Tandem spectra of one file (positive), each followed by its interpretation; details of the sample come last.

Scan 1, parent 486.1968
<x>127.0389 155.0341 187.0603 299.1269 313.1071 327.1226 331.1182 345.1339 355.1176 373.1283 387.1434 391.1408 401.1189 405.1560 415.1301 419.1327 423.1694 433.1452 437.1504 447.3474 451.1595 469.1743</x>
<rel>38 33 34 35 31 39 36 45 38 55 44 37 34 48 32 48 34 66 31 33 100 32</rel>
<ann>"C6H7O3+" "C7H7O4+" "C8H11O5+" "" "" "C19H19O5+" "" "C19H21O6+" "C20H19O6+" "C20H21O7+" "C21H23O7+ (CH9NO4 lost)" "" "" "C21H25O8+ (CH7NO3 lost)" "" "C21H23O9+ (CH9NO2 lost)" "" "" "" "" "C22H27O10+ (H2O + NH3 lost)" ""</ann>
What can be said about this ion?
C22H32NO11+; most likely C22H28O11 as [M+NH4]+. No structure assigned. Confidence 0.93. RT = 299 s

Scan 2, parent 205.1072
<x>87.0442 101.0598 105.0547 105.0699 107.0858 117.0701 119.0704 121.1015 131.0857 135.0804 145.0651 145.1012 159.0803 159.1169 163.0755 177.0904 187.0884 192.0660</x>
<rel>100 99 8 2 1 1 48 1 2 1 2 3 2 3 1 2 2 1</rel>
<ann>"C4H7O2+" "C5H9O2+" "C4H9O3+" "" "" "" "C5H11O3+ (C4H6O2 lost)" "" "" "" "" "" "" "" "" "" "" ""</ann>
What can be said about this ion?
C9H17O5+; most likely C9H16O5 as [M+H]+. No structure assigned. Confidence 0.99. RT = 268 s

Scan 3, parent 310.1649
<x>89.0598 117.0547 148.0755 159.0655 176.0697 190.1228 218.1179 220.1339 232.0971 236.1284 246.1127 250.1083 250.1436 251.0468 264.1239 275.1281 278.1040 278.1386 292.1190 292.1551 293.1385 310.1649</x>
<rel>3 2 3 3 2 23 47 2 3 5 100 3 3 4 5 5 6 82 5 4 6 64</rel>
<ann>"" "" "" "" "" "C12H16NO+" "C13H16NO2+ (C3H8O3 lost)" "" "" "C13H18NO3+ (C3H6O2 lost)" "C14H16NO3+ (C2H8O2 lost)" "" "" "" "C14H18NO4+ (C2H6O lost)" "C16H19O4+ (H2O + NH3 lost)" "" "C15H20NO4+ (CH4O lost)" "" "C16H22NO4+ (H2O lost)" "C16H21O5+ (NH3 lost)" "precursor"</ann>
What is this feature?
Ion formula C16H24NO5+; adduct and structure open. Confidence 1.00. RT = 313 s

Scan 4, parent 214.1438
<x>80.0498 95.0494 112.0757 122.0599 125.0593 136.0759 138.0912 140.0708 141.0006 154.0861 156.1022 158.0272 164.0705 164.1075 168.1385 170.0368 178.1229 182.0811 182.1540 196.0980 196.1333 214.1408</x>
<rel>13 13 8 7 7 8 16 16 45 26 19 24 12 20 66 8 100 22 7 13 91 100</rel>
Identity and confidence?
Not annotated. RT = 223 s

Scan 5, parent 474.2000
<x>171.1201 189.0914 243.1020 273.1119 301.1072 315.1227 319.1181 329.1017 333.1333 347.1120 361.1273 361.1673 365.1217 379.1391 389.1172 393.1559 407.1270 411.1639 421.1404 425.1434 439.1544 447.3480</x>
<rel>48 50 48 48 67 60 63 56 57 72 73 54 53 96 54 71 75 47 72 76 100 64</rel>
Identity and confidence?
No annotation. RT = 342 s

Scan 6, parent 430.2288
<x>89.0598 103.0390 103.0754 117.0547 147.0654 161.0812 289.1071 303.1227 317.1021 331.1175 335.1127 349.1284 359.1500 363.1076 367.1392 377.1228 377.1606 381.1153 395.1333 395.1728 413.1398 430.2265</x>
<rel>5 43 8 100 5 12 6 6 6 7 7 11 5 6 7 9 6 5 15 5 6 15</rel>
<ann>"C4H9O2+" "C4H7O3+" "C5H11O2+" "C5H9O3+" "C6H11O4+" "C7H13O4+" "" "" "" "" "" "" "" "" "" "" "" "" "" "" "" "precursor"</ann>
What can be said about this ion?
C17H36NO11+; most likely C17H32O11 as [M+NH4]+. No structure assigned. Likely class: Carboxylic acids and derivatives. Confidence 0.98. RT = 268 s.
Structure candidates for C17H32O11 [M+NH4]+, most likely first: COC(=O)COCCOCCOCCOCCOCCOCCOCC(=O)O (0.44) | none of these (0.56)

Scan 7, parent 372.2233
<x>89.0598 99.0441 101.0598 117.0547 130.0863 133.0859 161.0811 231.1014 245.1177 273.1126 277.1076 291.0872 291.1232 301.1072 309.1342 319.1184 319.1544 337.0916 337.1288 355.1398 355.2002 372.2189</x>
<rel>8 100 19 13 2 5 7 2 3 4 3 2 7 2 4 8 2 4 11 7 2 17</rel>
<ann>"C4H9O2+" "C5H7O2+" "C5H9O2+" "C5H9O3+" "" "C6H13O3+" "C7H13O4+" "" "" "" "" "" "" "" "" "" "" "" "" "" "" "precursor"</ann>
Best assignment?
C15H34NO9+; most likely C15H30O9 as [M+NH4]+. No structure assigned. Likely class: Carboxylic acids and derivatives. Confidence 0.97. RT = 221 s

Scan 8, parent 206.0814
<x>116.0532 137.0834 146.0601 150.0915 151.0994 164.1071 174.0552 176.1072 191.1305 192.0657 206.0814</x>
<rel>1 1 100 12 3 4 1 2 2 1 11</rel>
<ann>"" "" "C9H8NO+ (C2H4O2 lost)" "C9H12NO+ (C2O2 lost)" "" "" "" "" "" "" "precursor"</ann>
Which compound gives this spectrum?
C11H12NO3+; most likely C11H11NO3 as [M+H]+. No structure assigned. Confidence 0.70. RT = 302 s

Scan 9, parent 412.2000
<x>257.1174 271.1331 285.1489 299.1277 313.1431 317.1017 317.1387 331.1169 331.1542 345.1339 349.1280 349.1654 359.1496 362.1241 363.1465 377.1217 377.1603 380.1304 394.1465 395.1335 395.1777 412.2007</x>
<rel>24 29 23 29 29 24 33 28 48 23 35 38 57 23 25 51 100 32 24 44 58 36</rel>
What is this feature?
No annotation. RT = 313 s

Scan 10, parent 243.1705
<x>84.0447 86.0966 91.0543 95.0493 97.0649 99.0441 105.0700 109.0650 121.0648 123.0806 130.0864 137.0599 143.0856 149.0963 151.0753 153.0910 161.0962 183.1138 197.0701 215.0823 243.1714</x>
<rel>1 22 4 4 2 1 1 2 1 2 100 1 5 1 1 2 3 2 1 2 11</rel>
<ann>"" "C5H12N+" "" "C6H7O+" "" "" "" "" "" "" "C6H12NO2+" "" "C11H11+" "" "" "" "" "" "" "" "precursor"</ann>
Annotation?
C12H23N2O3+; most likely C12H22N2O3 as [M+H]+. No structure assigned. Likely class: Carboxylic acids and derivatives. Confidence 0.91. RT = 225 s

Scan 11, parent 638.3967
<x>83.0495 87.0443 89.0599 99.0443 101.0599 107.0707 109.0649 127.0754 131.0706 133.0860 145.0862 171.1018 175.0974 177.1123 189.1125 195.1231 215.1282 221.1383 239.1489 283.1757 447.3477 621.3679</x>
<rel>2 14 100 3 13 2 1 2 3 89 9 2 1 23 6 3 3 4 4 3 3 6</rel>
<ann>"" "C4H7O2+" "C4H9O2+" "" "C5H9O2+" "" "" "" "" "C6H13O3+" "C7H13O3+" "" "" "C8H17O4+" "C9H17O4+" "" "" "" "" "" "" "C27H57O15+ (NH3 lost)"</ann>
Annotation?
C27H60NO15+; most likely C27H56O15 as [M+NH4]+. No structure assigned. Likely class: Glycerolipids. Confidence 0.96. RT = 260 s.
Structure candidates for C27H56O15 [M+NH4]+, most likely first: OCCOCCOCCOCCOCCOCCOCCOCCOCCOCCOCCOCOCCOCCO (0.11) | OCCOCCOCCOCCOCCOCCOCC(O)COCCOCCOCCOCCOCCOCCO (in silico) (0.10) | none of these (0.79)

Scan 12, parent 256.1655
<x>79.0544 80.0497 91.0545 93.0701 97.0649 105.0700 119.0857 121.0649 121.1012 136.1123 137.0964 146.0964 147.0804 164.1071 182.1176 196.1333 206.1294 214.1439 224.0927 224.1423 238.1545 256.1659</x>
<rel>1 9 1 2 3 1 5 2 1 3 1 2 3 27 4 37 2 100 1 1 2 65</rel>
<ann>"" "C5H6N+" "" "" "" "" "C9H11+" "" "" "" "" "" "" "C10H14NO+ (C2H8N2O2 lost)" "" "C11H18NO2+ (CH4N2O lost)" "" "C11H20NO3+ (CH2N2 lost)" "" "" "" "precursor"</ann>
Identity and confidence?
Ion formula C12H22N3O3+; adduct and structure open. Confidence 0.95. RT = 252 s

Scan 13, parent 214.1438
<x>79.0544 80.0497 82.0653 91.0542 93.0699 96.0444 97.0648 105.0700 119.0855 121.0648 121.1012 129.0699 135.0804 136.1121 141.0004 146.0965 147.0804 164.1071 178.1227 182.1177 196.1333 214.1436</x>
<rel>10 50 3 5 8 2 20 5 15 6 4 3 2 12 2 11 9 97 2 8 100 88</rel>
<ann>"C6H7+" "C5H6N+" "" "C7H7+" "C7H9+" "" "C6H9O+" "C8H9+" "C9H11+ (C2H9NO3 lost)" "C8H9O+ (C3H11NO2 lost)" "C9H13+ (C2H7NO3 lost)" "" "" "C9H14N+ (C2H6O3 lost)" "" "C10H12N+ (CH8O3 lost)" "C10H11O+ (CH9NO2 lost)" "C10H14NO+ (CH6O2 lost)" "" "C10H16NO2+ (CH4O lost)" "C11H18NO2+ (H2O lost)" "precursor"</ann>
Identity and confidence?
Ion formula C11H20NO3+; adduct and structure open. Confidence 1.00. Possibly an in-source product of scan 12. RT = 251 s

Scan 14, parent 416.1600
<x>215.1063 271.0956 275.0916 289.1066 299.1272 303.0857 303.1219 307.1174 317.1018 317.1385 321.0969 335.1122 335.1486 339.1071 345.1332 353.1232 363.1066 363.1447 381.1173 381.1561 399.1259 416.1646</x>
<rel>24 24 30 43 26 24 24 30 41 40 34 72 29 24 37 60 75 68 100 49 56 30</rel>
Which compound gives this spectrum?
No annotation. RT = 222 s

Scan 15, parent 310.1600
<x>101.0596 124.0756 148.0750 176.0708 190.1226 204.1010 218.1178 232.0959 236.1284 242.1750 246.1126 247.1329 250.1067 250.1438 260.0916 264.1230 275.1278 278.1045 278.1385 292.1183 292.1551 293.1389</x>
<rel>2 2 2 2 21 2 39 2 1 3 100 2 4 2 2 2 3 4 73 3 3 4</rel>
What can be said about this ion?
No confident match or formula. RT = 301 s

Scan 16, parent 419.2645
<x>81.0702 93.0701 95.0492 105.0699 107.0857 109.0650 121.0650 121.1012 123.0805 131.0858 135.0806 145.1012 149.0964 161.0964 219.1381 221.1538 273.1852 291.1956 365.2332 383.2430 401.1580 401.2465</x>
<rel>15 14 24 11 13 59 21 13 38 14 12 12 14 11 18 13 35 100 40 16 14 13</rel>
<ann>"C6H9+" "C7H9+" "C6H7O+" "C8H9+" "C8H11+" "C7H9O+" "C8H9O+" "C9H13+" "C8H11O+" "C10H11+" "C9H11O+" "C11H13+" "C10H13O+" "C11H13O+" "C14H19O2+" "C14H21O2+" "C18H25O2+" "C18H27O3+" "C21H33O5+ (3 H2O lost)" "C21H35O6+ (2 H2O lost)" "" ""</ann>
Identity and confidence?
C21H39O8+; most likely C21H38O8 as [M+H]+. No structure assigned. Confidence 0.95. RT = 342 s

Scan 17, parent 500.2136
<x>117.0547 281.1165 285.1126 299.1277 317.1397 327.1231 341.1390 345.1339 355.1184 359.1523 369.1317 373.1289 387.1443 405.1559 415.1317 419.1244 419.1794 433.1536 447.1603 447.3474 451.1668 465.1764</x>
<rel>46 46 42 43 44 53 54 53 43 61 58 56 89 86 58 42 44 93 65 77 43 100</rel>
<ann>"C5H9O3+" "" "" "" "" "" "C20H21O5+" "" "C20H19O6+" "" "" "C20H21O7+" "C21H23O7+" "C21H25O8+ (C2H9NO3 lost)" "" "" "C18H29NO10+•" "" "" "" "" "C23H29O10+ (H2O + NH3 lost)"</ann>
Which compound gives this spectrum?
Ion formula C23H34NO11+; adduct and structure open. Confidence 1.00. RT = 347 s

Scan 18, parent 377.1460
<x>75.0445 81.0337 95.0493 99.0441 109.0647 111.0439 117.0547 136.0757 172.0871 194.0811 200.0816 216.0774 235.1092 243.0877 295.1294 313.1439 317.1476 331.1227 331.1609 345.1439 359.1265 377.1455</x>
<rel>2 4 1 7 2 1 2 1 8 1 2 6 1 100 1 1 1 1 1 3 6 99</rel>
<ann>"C3H7O2+" "C5H5O+" "" "C5H7O2+" "" "" "C5H9O3+" "" "C10H10N3+" "" "C11H10N3O+" "C11H10N3O2+" "" "C12H11N4O2+" "" "" "" "" "" "" "" "precursor"</ann>
Best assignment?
Formula C17H20N4O6, ion [M+H]+. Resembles Riboflavin (c12cc(C)c(C)cc1nc1c(=O)[nH]c(=O)nc-1n2CC(O)C(O)C(O)CO) but not peak for peak; possibly an isomer. Compound class: Pteridines and derivatives. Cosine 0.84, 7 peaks. RT = 225 s

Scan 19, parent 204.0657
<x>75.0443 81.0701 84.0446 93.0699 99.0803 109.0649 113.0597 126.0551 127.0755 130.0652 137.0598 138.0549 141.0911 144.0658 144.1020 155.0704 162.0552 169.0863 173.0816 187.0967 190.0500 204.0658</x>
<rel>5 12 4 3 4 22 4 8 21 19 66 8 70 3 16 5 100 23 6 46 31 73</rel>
<ann>"" "" "" "" "" "" "" "" "" "C9H8N+ (C2H2O3 lost)" "C8H9O2+ (C3HNO lost)" "C7H8NO2+ (C4H2O lost)" "" "" "" "" "C9H8NO2+ (C2H2O lost)" "" "" "" "C10H8NO3+ (CH2 lost)" "precursor"</ann>
Which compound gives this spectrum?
C11H10NO3+; most likely C11H9NO3 as [M+H]+. No structure assigned. Confidence 0.93. RT = 260 s.
Structure candidates for C11H9NO3 [M+H]+, most likely first: Indole-3-pyrubate, O=C(O)C(=O)Cc1c[nH]c2ccccc12 (0.07) | methyl 4-oxo-1H-quinoline-2-carboxylate, COC(=O)c1cc(=O)c2ccccc2[nH]1 (0.04) | none of these (0.89)

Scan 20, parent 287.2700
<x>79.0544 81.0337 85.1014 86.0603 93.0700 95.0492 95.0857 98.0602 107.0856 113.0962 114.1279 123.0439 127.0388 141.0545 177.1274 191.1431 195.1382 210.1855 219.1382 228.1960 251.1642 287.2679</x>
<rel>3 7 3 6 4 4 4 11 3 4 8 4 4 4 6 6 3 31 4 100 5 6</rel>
<ann>"" "C5H5O+" "" "C4H8NO+" "" "" "C7H11+" "C5H8NO+" "" "C7H13O+" "C7H16N+" "" "" "" "" "" "" "C13H24NO+ (C3H11NO lost)" "" "C13H26NO2+ (C3H9N lost)" "" "precursor"</ann>
Which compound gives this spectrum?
Ion formula C16H35N2O2+; adduct and structure open. Confidence 0.99. RT = 356 s

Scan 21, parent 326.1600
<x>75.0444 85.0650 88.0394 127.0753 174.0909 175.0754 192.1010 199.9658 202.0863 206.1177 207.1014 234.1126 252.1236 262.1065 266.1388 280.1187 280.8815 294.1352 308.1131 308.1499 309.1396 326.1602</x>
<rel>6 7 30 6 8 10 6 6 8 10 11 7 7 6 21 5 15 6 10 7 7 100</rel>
<ann>"C3H7O2+" "C5H9O+" "C3H6NO2+" "C7H11O2+" "C11H12NO+" "C11H11O2+" "" "" "" "C12H16NO2+" "C12H15O3+" "C13H16NO3+ (C3H8O3 lost)" "C13H18NO4+ (C3H6O2 lost)" "" "C14H20NO4+ (C2H4O2 lost)" "C14H18NO5+ (C2H6O lost)" "" "" "" "C16H22NO5+ (H2O lost)" "" "precursor"</ann>
What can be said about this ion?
Ion formula C16H24NO6+; adduct and structure open. Confidence 0.99. RT = 221 s

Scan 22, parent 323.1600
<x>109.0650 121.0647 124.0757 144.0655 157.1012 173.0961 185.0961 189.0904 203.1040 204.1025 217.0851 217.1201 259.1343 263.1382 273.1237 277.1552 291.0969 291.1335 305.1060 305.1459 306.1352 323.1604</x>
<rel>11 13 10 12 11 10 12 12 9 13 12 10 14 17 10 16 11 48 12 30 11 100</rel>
<ann>"C7H9O+" "C8H9O+" "C7H10NO+" "C6H10NO3+" "C12H13+" "C12H13O+" "C13H13O+" "C12H13O2+" "" "C12H14NO2+" "" "" "" "C14H19N2O3+ (C2H4O2 lost)" "C15H17N2O3+ (CH6O2 lost)" "C15H21N2O3+ (CH2O2 lost)" "" "C15H19N2O4+ (CH4O lost)" "" "" "" "precursor"</ann>
What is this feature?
Ion formula C16H23N2O5+; adduct and structure open. Confidence 0.97. RT = 246 s

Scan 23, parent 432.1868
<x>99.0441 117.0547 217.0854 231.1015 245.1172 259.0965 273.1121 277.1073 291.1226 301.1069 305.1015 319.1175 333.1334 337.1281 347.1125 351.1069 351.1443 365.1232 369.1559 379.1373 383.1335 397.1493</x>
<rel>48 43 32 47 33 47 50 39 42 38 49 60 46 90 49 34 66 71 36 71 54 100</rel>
<ann>"C5H7O2+" "C5H9O3+" "C13H13O3+" "C14H15O3+" "" "" "C16H17O4+" "" "C16H19O5+" "C17H17O5+" "C16H17O6+" "C17H19O6+" "C18H21O6+ (CH9NO4 lost)" "C17H21O7+ (C2H9NO3 lost)" "C18H19O7+ (CH11NO3 lost)" "C17H19O8+ (C2H11NO2 lost)" "C18H23O7+ (CH7NO3 lost)" "C18H21O8+ (CH9NO2 lost)" "C18H25O8+ (CH5NO2 lost)" "" "C18H23O9+ (CH7NO lost)" "C19H25O9+ (H2O + NH3 lost)"</ann>
Best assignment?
C19H30NO10+; most likely C19H26O10 as [M+NH4]+. No structure assigned. Confidence 0.92. RT = 305 s

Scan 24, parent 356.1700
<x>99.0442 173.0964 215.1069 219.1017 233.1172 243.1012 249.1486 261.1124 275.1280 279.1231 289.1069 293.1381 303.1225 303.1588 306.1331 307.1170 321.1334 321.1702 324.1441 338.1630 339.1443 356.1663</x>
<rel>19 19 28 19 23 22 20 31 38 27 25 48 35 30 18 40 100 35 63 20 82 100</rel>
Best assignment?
Not annotated. RT = 336 s

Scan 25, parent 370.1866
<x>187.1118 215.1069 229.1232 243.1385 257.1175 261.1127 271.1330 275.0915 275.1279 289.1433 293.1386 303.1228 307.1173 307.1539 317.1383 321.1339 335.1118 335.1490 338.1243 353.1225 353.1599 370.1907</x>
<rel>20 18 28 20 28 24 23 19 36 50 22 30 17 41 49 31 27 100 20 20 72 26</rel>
<ann>"C13H15O+" "" "C15H17O2+" "C16H19O2+" "C16H17O3+" "C15H17O4+" "C17H19O3+ (CH9NO4 lost)" "C15H15O5+ (C3H13NO2 lost)" "C16H19O4+ (C2H9NO3 lost)" "C17H21O4+ (CH7NO3 lost)" "C16H21O5+ (C2H7NO2 lost)" "C17H19O5+ (CH9NO2 lost)" "C16H19O6+ (C2H9NO lost)" "C17H23O5+ (CH5NO2 lost)" "C18H21O5+ (2 H2O + NH3 lost)" "C17H21O6+ (CH7NO lost)" "" "C18H23O6+ (H2O + NH3 lost)" "" "" "C18H25O7+ (NH3 lost)" "precursor"</ann>
Which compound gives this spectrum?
C18H28NO7+; most likely C18H24O7 as [M+NH4]+. No structure assigned. Confidence 0.96. RT = 345 s

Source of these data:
Source given for the study: environmental samples
Instrument: Q Exactive
Extract: solid-phase extraction (PPL)
Material: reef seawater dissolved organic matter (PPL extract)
Setting: coral reef, Moorea
Data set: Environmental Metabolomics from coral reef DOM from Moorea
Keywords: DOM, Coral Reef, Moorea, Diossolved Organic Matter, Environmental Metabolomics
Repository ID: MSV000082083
